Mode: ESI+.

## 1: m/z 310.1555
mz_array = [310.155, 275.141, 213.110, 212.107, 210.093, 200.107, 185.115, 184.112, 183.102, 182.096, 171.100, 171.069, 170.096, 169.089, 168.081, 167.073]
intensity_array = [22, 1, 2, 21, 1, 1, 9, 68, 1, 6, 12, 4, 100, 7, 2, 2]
label = ["precursor", "", "", "C14H14NO+ (C4H6N2O lost)", "", "", "", "C13H14N+ (C5H6N2O2 lost)", "", "C13H12N+ (C5H8N2O2 lost)", "", "", "C12H12N+ (C6H8N2O2 lost)", "", "", ""]
Assignment: Likely formula C18H19N3O2 ([M+H]+, ion C18H20N3O2+). RT = 3.6 min.
Ranked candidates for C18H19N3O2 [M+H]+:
  0.15 Cn1c2c(c3ccccc31)C(=O)C(Cn1ccnc1CO)CC2 (in silico)
  0.10 Cc1n(CC2CCc3c(c4ccccc4n3C)C2=O)cc[n+]1[O-]
  0.06 CC1=NC=C[N+]1([O-])CC1CCc2c(c3ccccc3n2C)C1=O
  0.69 not listed

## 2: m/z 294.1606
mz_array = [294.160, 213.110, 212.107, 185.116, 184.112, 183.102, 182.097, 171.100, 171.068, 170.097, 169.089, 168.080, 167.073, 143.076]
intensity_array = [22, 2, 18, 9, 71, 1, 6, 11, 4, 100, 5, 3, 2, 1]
label = ["precursor", "", "C14H14NO+ (piece *CC1CCc2c(c3ccccc3n2C)C1=O)", "", "C13H14N+ (C5H6N2O lost)", "", "C13H12N+ (C5H8N2O lost)", "", "", "C12H12N+ (C6H8N2O lost)", "", "C12H10N+ (C6H10N2O lost)", "", ""]
Assignment: [M+H]+ of ondansetron (C18H19N3O); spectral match. c1(C)nccn1CC1CCc2c(c3ccccc3n2C)C1=O. RT = 3.5 min

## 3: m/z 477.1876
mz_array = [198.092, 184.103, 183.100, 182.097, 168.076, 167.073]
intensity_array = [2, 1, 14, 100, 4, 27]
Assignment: Not annotated. RT = 2.9 min

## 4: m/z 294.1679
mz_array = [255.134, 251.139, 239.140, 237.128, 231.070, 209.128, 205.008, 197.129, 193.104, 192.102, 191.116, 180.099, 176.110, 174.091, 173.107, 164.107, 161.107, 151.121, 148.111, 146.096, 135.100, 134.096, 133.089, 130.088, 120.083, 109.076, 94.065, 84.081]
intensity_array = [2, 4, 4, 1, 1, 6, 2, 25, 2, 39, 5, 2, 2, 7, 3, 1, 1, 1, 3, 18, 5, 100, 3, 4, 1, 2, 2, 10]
label = ["", "", "", "", "", "", "", "", "", "C11H14NO2+ (C3H11NaO2 lost)", "", "", "", "C11H12NO+ (C3H13NaO3 lost)", "", "", "", "", "", "C10H12N+ (C4H13NaO4 lost)", "", "C9H12N+ (C5H13NaO4 lost)", "", "", "", "", "", "C5H10N+"]
Assignment: Composition C14H25NNaO4+; not identified further. Another ion of the same compound would help confirm this. RT = 3.1 min

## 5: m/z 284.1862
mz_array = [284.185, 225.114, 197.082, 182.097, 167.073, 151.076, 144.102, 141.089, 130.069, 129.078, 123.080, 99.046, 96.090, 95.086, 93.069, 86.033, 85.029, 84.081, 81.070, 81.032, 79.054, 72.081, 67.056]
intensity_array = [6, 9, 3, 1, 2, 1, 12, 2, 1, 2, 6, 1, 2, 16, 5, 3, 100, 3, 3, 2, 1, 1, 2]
label = ["precursor", "", "", "", "", "", "C7H14NO2+ (C8H12O2 lost)", "", "", "", "C8H11O+ (C7H15NO3 lost)", "", "", "C7H11+ (C8H15NO4 lost)", "C7H9+ (C8H17NO4 lost)", "", "C4H5O2+ (C11H21NO2 lost)", "", "", "", "", "", ""]
Assignment: Composition C15H26NO4+; not identified further. Likely class: Fatty Acyls. RT = 3.2 min

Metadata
Species: Homo sapiens
MS platform: maXis
Sample: treatment: before probiotic supplement; clinical group: pregnant; material: urine; method: C18 RP-UHPLC, positive, Bruker maXis Impact
Data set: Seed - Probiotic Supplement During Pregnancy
